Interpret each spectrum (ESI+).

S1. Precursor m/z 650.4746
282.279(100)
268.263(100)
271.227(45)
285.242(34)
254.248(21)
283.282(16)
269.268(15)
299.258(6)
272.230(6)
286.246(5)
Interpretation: Composition C34H69NO8P+; not identified further. Class: Glycerophospholipids. Estimated probability 0.99. Observed at 1150 s.
Fragment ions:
- 254.248: C16H32NO+
- 268.263: C17H34NO+
- 271.227: C16H31O3+
- 282.279: C18H36NO+
- 285.242: C17H33O3+
- 299.258: C18H35O3+

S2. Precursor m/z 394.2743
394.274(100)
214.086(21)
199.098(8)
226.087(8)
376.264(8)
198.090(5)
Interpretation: Composition C26H36NO2+; not identified further. Estimated probability 0.96. Observed at 1157 s.
Fragment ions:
- 198.090: C13H12NO+
- 199.098: C13H13NO+•
- 214.086: C13H12NO2+
- 226.087: C14H12NO2+
- 376.264: C26H34NO+ (loss of H2O)
- 394.274: precursor
Chance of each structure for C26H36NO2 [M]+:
- CC12CCC(O)CC1=CCC1C2CCC2(C)C(C(=O)C[n+]3ccccc3)CCC12 (0.26)
- none of these (0.74)

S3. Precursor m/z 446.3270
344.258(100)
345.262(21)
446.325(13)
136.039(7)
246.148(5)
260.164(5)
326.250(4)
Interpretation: Composition C27H44NO4+; not identified further. Estimated probability 0.98. Observed at 1166 s.
Fragment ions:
- 136.039: C7H6NO2+
- 246.148: C15H20NO2+
- 260.164: C16H22NO2+
- 344.258: C22H34NO2+
- 446.325: precursor

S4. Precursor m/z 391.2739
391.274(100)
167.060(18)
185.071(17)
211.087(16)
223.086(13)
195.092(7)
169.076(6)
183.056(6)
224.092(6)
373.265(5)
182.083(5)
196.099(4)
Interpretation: Tentative composition C26H35N2O+. Estimated probability 0.73. Observed at 1170 s.
Fragment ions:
- 167.060: C11H7N2+
- 169.076: C11H9N2+
- 182.083: C12H10N2+•
- 185.071: C11H9N2O+
- 195.092: C13H11N2+
- 196.099: C13H12N2+•
- 211.087: C13H11N2O+
- 223.086: C14H11N2O+
- 373.265: C26H33N2+ (loss of H2O)
- 391.274: precursor

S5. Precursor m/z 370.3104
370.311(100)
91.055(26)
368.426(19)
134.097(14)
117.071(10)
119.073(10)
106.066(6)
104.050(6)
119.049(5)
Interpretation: Composition C25H40NO+; not identified further. Estimated probability 0.99. Observed at 1174 s.
Fragment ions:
- 91.055: C7H7+
- 104.050: C7H6N+
- 106.066: C7H8N+
- 117.071: C9H9+
- 119.049: C8H7O+
- 119.073: C8H9N+•
- 134.097: C9H12N+
- 370.311: precursor

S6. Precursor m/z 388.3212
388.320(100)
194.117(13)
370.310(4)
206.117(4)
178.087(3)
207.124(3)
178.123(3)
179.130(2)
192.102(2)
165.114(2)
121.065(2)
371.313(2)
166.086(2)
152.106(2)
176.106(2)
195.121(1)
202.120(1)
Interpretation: Composition C25H42NO2+; not identified further. Estimated probability 0.97. Observed at 1181 s.
Fragment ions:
- 121.065: C8H9O+
- 152.106: C9H14NO+
- 165.114: C10H15NO+•
- 166.086: C9H12NO2+
- 176.106: C11H14NO+
- 178.087: C10H12NO2+
- 178.123: C11H16NO+
- 179.130: C11H17NO+•
- 192.102: C11H14NO2+
- 194.117: C11H16NO2+
- 206.117: C12H16NO2+
- 370.310: C25H40NO+ (loss of H2O)
- 388.320: precursor

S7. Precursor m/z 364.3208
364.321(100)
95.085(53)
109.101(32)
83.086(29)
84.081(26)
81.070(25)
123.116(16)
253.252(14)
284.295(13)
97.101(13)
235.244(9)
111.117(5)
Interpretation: Composition C23H42NO2+; not identified further. Estimated probability 0.98. Observed at 1186 s.
Fragment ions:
- 81.070: C6H9+
- 83.086: C6H11+
- 84.081: C5H10N+
- 95.085: C7H11+
- 97.101: C7H13+
- 109.101: C8H13+
- 111.117: C8H15+
- 123.116: C9H15+
- 253.252: C17H33O+
- 284.295: C18H38NO+ (loss of C5H4O)
- 364.321: precursor

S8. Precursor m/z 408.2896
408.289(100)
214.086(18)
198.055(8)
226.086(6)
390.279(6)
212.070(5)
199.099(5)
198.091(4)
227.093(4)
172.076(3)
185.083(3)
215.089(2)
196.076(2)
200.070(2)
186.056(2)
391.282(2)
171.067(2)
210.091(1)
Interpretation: Tentative composition C27H38NO2+. Estimated probability 0.53. Observed at 1189 s.
Fragment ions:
- 172.076: C11H10NO+
- 185.083: C12H11NO+•
- 186.056: C11H8NO2+
- 196.076: C13H10NO+
- 198.055: C12H8NO2+
- 198.091: C13H12NO+
- 199.099: C13H13NO+•
- 200.070: C12H10NO2+
- 210.091: C14H12NO+
- 212.070: C13H10NO2+
- 214.086: C13H12NO2+
- 226.086: C14H12NO2+
- 227.093: C14H13NO2+•
- 390.279: C27H36NO+ (loss of H2O)
- 408.289: precursor

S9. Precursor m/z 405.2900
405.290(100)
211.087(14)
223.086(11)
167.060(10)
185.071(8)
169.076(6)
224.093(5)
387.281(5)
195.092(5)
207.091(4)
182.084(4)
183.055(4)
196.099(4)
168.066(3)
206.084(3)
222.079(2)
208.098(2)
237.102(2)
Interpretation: Ion C27H37N2O+, likely [M+H]+ of C27H36N2O; structure open. Class: Harmala alkaloids. Estimated probability 0.75. Observed at 1200 s.
Fragment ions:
- 167.060: C11H7N2+
- 169.076: C11H9N2+
- 182.084: C12H10N2+•
- 183.055: C11H7N2O+
- 185.071: C11H9N2O+
- 195.092: C13H11N2+
- 196.099: C13H12N2+•
- 206.084: C14H10N2+•
- 207.091: C14H11N2+
- 211.087: C13H11N2O+
- 222.079: C14H10N2O+•
- 223.086: C14H11N2O+
- 237.102: C15H13N2O+
- 387.281: C27H35N2+ (loss of H2O)
- 405.290: precursor

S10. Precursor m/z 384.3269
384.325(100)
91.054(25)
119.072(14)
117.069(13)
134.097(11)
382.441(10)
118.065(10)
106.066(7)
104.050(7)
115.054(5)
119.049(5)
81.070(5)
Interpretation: Tentative composition C26H42NO+. Estimated probability 0.65. Observed at 1209 s.
Fragment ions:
- 81.070: C6H9+
- 91.054: C7H7+
- 104.050: C7H6N+
- 115.054: C9H7+
- 117.069: C9H9+
- 118.065: C8H8N+
- 119.049: C8H7O+
- 119.072: C8H9N+•
- 134.097: C9H12N+
- 384.325: precursor

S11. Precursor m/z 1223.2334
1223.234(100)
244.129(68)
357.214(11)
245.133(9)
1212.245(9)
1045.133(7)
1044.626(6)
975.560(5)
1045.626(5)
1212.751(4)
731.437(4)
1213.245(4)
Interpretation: Not annotated. Observed at 1214 s.

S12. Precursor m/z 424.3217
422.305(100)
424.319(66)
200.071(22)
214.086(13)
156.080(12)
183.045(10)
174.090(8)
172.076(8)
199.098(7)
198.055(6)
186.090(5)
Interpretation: Level 4: C28H42NO2+. Observed at 1215 s.
Fragment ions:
- 156.080: C11H10N+
- 172.076: C11H10NO+
- 183.045: C12H7O2+
- 198.055: C12H8NO2+
- 200.071: C12H10NO2+
- 214.086: C13H12NO2+
- 424.319: precursor

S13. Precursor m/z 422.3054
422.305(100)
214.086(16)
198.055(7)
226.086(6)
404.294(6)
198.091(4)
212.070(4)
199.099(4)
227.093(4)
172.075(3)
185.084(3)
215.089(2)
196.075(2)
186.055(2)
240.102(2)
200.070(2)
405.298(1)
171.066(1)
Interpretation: Ion C28H40NO2+, likely [M+H]+ of C28H39NO2; structure open. Estimated probability 0.83. Observed at 1218 s.
Fragment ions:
- 172.075: C11H10NO+
- 185.084: C12H11NO+•
- 186.055: C11H8NO2+
- 196.075: C13H10NO+
- 198.055: C12H8NO2+
- 198.091: C13H12NO+
- 199.099: C13H13NO+•
- 200.070: C12H10NO2+
- 212.070: C13H10NO2+
- 214.086: C13H12NO2+
- 226.086: C14H12NO2+
- 227.093: C14H13NO2+•
- 240.102: C15H14NO2+
- 404.294: C28H38NO+ (loss of H2O)
- 422.305: precursor

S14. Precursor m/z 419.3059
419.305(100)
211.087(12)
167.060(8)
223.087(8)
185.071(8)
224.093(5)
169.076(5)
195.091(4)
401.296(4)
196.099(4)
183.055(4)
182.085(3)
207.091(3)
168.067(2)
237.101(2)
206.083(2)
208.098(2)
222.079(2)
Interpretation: Tentative composition C28H39N2O+. Estimated probability 0.80. Observed at 1231 s.
Fragment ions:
- 167.060: C11H7N2+
- 168.067: C11H8N2+•
- 169.076: C11H9N2+
- 182.085: C12H10N2+•
- 183.055: C11H7N2O+
- 185.071: C11H9N2O+
- 195.091: C13H11N2+
- 196.099: C13H12N2+•
- 206.083: C14H10N2+•
- 207.091: C14H11N2+
- 211.087: C13H11N2O+
- 222.079: C14H10N2O+•
- 223.087: C14H11N2O+
- 237.101: C15H13N2O+
- 401.296: C28H37N2+ (loss of H2O)
- 419.305: precursor

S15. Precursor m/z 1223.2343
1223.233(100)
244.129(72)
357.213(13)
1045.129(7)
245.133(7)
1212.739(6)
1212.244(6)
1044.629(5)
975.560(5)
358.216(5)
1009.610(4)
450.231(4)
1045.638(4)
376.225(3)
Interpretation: No confident match or formula. Observed at 1232 s.

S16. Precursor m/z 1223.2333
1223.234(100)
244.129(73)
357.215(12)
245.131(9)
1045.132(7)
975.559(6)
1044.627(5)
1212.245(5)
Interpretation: Unknown. Observed at 1243 s.

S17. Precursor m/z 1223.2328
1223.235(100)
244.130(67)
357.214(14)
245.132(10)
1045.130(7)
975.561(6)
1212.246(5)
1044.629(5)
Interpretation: Unknown. Observed at 1246 s.

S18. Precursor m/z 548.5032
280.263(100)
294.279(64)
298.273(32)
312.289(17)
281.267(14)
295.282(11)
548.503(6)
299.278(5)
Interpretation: Composition C35H66NO3+; not identified further. Estimated probability 0.95. Observed at 1348 s.
Fragment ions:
- 280.263: C18H34NO+
- 294.279: C19H36NO+
- 298.273: C18H36NO2+
- 312.289: C19H38NO2+
- 548.503: precursor

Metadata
Organism: Pseudoalteromonas
Instrument: impact II
Sample: extract: fresh (wet) material; material: bacterial culture from coral isolate
MassIVE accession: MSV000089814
